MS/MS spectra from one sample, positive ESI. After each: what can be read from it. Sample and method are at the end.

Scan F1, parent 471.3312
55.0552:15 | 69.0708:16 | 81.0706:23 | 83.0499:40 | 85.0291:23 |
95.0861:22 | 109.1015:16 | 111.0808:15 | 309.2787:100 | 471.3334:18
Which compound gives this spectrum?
Ion C26H47O7+, likely [M+H]+ of C26H46O7; structure open. Energy setting: 27.5.
Peaks: 55.0552: C4H7+; 69.0708: C5H9+; 81.0706: C6H9+; 83.0499: C5H7O+; 85.0291: C4H5O2+; 95.0861: C7H11+; 109.1015: C8H13+; 111.0808: C7H11O+; 309.2787: C20H37O2+; 471.3334: precursor

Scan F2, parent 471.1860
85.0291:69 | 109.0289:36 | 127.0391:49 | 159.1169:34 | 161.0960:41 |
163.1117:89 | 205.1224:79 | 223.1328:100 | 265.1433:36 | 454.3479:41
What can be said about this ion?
The ion is C22H31O11+. Energy setting: 27.5.
Peaks: 85.0291: C4H5O2+; 109.0289: C6H5O2+; 127.0391: C6H7O3+; 159.1169: C12H15+; 161.0960: C11H13O+; 163.1117: C11H15O+; 205.1224: C13H17O2+; 223.1328: C13H19O3+; 265.1433: C15H21O4+

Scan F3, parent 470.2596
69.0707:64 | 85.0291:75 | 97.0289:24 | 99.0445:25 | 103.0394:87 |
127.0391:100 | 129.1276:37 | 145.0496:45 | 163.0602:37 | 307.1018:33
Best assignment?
Ion C20H40NO11+, likely [M+NH4]+ of C20H36O11; structure open. Likely class: Fatty Acyls. Energy setting: 27.5.
Peaks: 69.0707: C5H9+; 85.0291: C4H5O2+; 97.0289: C5H5O2+; 99.0445: C5H7O2+; 103.0394: C4H7O3+; 127.0391: C6H7O3+; 129.1276: C8H17O+; 145.0496: C6H9O4+; 163.0602: C6H11O5+

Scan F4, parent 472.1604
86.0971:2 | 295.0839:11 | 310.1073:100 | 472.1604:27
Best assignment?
Best ion formula, uncertain: C24H26NO9+. Energy setting: 27.5.
Peaks: 295.0839: C17H13NO4+•; 310.1073: C18H16NO4+; 472.1604: precursor

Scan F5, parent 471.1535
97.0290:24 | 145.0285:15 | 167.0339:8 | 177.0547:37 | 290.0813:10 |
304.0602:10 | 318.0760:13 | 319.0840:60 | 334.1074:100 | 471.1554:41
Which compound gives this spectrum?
The ion is C27H23N2O6+. Energy setting: 27.5.
Peaks: 97.0290: C5H5O2+; 145.0285: C9H5O2+; 167.0339: C8H7O4+; 177.0547: C10H9O3+; 290.0813: C18H12NO3+; 304.0602: C18H10NO4+; 318.0760: C19H12NO4+; 319.0840: C19H13NO4+•; 334.1074: C20H16NO4+; 471.1554: precursor

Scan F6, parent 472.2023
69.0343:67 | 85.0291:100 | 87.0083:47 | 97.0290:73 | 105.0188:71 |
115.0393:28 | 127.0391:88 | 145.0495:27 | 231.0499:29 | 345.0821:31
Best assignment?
Ion C18H34NO13+, likely [M+NH4]+ of C18H30O13; structure open. Energy setting: 27.5.
Peaks: 69.0343: C4H5O+; 85.0291: C4H5O2+; 87.0083: C3H3O3+; 97.0290: C5H5O2+; 105.0188: C3H5O4+; 115.0393: C5H7O3+; 127.0391: C6H7O3+; 145.0495: C6H9O4+; 231.0499: C9H11O7+

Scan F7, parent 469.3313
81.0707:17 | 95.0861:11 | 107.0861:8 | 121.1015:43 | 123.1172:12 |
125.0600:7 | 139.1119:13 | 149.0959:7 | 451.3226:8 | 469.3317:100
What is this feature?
The ion is C30H45O4+. Energy setting: 27.5.
Peaks: 81.0707: C6H9+; 95.0861: C7H11+; 107.0861: C8H11+; 121.1015: C9H13+; 123.1172: C9H15+; 125.0600: C7H9O2+; 139.1119: C9H15O+; 149.0959: C10H13O+; 451.3226: C30H43O3+; 469.3317: precursor

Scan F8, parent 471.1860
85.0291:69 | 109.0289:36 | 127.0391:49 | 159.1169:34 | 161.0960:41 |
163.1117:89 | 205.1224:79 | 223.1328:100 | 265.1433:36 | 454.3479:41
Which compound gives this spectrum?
The ion is C22H31O11+. Energy setting: 27.5.
Peaks: 85.0291: C4H5O2+; 109.0289: C6H5O2+; 127.0391: C6H7O3+; 159.1169: C12H15+; 161.0960: C11H13O+; 163.1117: C11H15O+; 205.1224: C13H17O2+; 223.1328: C13H19O3+; 265.1433: C15H21O4+

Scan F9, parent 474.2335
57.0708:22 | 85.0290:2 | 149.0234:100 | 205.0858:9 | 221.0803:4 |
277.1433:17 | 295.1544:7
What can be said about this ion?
Ion C22H36NO10+, likely [M+NH4]+ of C22H32O10; structure open. Energy setting: 27.5.
Peaks: 57.0708: C4H9+; 149.0234: C8H5O3+; 205.0858: C12H13O3+; 277.1433: C16H21O4+; 295.1544: C16H23O5+

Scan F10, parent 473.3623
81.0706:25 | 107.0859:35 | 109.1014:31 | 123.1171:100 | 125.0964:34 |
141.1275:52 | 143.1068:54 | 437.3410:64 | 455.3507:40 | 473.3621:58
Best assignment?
The ion is C30H49O4+. Energy setting: 27.5.
Peaks: 81.0706: C6H9+; 107.0859: C8H11+; 109.1014: C8H13+; 123.1171: C9H15+; 125.0964: C8H13O+; 141.1275: C9H17O+; 143.1068: C8H15O2+; 437.3410: C30H45O2+; 473.3621: precursor

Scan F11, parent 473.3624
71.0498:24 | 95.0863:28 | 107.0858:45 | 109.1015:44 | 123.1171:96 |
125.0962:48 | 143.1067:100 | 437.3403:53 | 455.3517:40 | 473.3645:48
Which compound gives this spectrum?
The ion is C30H49O4+. Energy setting: 27.5.
Peaks: 71.0498: C4H7O+; 95.0863: C7H11+; 107.0858: C8H11+; 109.1015: C8H13+; 123.1171: C9H15+; 125.0962: C8H13O+; 143.1067: C8H15O2+; 455.3517: C30H47O3+; 473.3645: precursor

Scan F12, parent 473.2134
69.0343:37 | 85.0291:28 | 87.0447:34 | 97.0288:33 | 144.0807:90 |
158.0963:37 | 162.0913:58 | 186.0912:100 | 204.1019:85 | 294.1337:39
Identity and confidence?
Ion C21H33N2O10+, likely [M+NH4]+ of C21H29NO10; structure open. Energy setting: 27.5.
Peaks: 69.0343: C4H5O+; 85.0291: C4H5O2+; 87.0447: C4H7O2+; 97.0288: C5H5O2+; 144.0807: C10H10N+; 158.0963: C11H12N+; 162.0913: C10H12NO+; 186.0912: C12H12NO+; 204.1019: C12H14NO2+; 294.1337: C15H20NO5+

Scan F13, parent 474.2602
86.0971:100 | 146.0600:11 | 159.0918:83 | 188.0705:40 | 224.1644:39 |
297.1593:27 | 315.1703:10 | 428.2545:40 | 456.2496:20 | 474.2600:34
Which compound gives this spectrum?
Ion C25H36N3O6+, likely [M+H]+ of C25H35N3O6; structure open. Likely class: Carboxylic acids and derivatives. Energy setting: 27.5.
Peaks: 86.0971: C5H12N+; 146.0600: C9H8NO+; 159.0918: C10H11N2+; 188.0705: C11H10NO2+; 224.1644: C13H22NO2+; 297.1593: C18H21N2O2+; 315.1703: C18H23N2O3+; 428.2545: C24H34N3O4+; 456.2496: C25H34N3O5+; 474.2600: precursor
Possible structures for C25H35N3O6 [M+H]+ (probability): CCC(C)C(NC(=O)CCCCCCC(=O)NC(Cc1c[nH]c2ccccc12)C(=O)O)C(=O)O (in silico): 24%; other: 76%

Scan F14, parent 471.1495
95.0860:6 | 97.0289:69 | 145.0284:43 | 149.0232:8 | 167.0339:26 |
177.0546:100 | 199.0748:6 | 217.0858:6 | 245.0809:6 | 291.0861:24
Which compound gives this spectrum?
The ion is C21H27O12+. Energy setting: 27.5.
Peaks: 95.0860: C7H11+; 97.0289: C5H5O2+; 145.0284: C9H5O2+; 149.0232: C8H5O3+; 167.0339: C8H7O4+; 177.0546: C10H9O3+; 199.0748: C13H11O2+; 217.0858: C13H13O3+; 245.0809: C14H13O4+; 291.0861: C15H15O6+

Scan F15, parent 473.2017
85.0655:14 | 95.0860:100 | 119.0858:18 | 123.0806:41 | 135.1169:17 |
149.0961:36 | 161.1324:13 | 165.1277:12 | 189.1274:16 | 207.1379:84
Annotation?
The ion is C22H33O11+. Energy setting: 27.5.
Peaks: 85.0655: C5H9O+; 95.0860: C7H11+; 119.0858: C9H11+; 123.0806: C8H11O+; 135.1169: C10H15+; 149.0961: C10H13O+; 161.1324: C12H17+; 165.1277: C11H17O+; 189.1274: C13H17O+; 207.1379: C13H19O2+

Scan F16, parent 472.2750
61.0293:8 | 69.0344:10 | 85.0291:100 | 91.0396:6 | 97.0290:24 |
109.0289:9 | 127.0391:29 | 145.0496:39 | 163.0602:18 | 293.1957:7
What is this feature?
Ion C20H42NO11+, likely [M+NH4]+ of C20H38O11; structure open. Likely class: Fatty Acyls. Energy setting: 27.5.
Peaks: 61.0293: C2H5O2+; 69.0344: C4H5O+; 85.0291: C4H5O2+; 91.0396: C3H7O3+; 97.0290: C5H5O2+; 109.0289: C6H5O2+; 127.0391: C6H7O3+; 145.0496: C6H9O4+; 163.0602: C6H11O5+; 293.1957: C14H29O6+
Possible structures for C20H38O11 [M+NH4]+ (probability): CCCCCCCCOC1OC(CO)C(OC2OC(CO)C(O)C(O)C2O)C(O)C1O: 18%; other: 82%

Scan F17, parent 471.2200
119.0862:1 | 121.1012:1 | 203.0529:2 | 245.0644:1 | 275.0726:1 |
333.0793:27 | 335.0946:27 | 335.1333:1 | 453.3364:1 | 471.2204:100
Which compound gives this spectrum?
Ion C21H36NaO10+, likely [M+Na]+ of C21H36O10; structure open. Energy setting: 27.5.
Peaks: 119.0862: C9H11+; 121.1012: C9H13+; 203.0529: C6H12NaO6+; 333.0793: C11H18NaO10+; 335.0946: C11H20NaO10+; 471.2204: precursor
Possible structures for C21H36O10 [M+Na]+ (probability): CC(C)=CCCC(C)=CCOC1OC(COC2OC(CO)C(O)C2O)C(O)C(O)C1O: 9%; Linalyl beta-vicianoside, C=CC(C)(CCC=C(C)C)OC1OC(COC2OCC(O)C(O)C2O)C(O)C(O)C1O: 6%; C=CC(C)(CCC=C(C)C)OC1OC(COC2OC(CO)C(O)C2O)C(O)C(O)C1O: 5%; C=CC(C)(CCC=C(C)C)OC1OC(COC2OCC(O)(CO)C2O)C(O)C(O)C1O: 4%; other: 76%

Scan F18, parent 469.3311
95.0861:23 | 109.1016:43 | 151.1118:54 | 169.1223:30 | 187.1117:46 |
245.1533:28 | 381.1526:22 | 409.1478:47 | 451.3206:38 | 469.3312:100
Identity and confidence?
The ion is C30H45O4+. Energy setting: 27.5.
Peaks: 95.0861: C7H11+; 109.1016: C8H13+; 151.1118: C10H15O+; 169.1223: C10H17O2+; 187.1117: C13H15O+; 245.1533: C16H21O2+; 451.3206: C30H43O3+; 469.3312: precursor

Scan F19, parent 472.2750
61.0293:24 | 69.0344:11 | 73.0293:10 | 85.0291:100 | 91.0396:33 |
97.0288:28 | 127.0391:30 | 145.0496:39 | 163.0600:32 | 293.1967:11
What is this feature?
Ion C20H42NO11+, likely [M+NH4]+ of C20H38O11; structure open. Likely class: Fatty Acyls. Energy setting: 27.5.
Peaks: 61.0293: C2H5O2+; 69.0344: C4H5O+; 73.0293: C3H5O2+; 85.0291: C4H5O2+; 91.0396: C3H7O3+; 97.0288: C5H5O2+; 127.0391: C6H7O3+; 145.0496: C6H9O4+; 163.0600: C6H11O5+; 293.1967: C14H29O6+
Possible structures for C20H38O11 [M+NH4]+ (probability): CCCCCCCCOC1OC(CO)C(OC2OC(CO)C(O)C(O)C2O)C(O)C1O: 18%; other: 82%

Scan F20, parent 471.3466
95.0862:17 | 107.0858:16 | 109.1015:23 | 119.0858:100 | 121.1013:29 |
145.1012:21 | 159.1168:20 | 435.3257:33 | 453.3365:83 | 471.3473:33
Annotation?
The ion is C30H47O4+. Energy setting: 27.5.
Peaks: 95.0862: C7H11+; 107.0858: C8H11+; 109.1015: C8H13+; 119.0858: C9H11+; 121.1013: C9H13+; 145.1012: C11H13+; 159.1168: C12H15+; 435.3257: C30H43O2+; 453.3365: C30H45O3+; 471.3473: precursor

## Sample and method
Organism listed for the study: Astragalus membranaceus
Mass spectrometer: Q Exactive
Study: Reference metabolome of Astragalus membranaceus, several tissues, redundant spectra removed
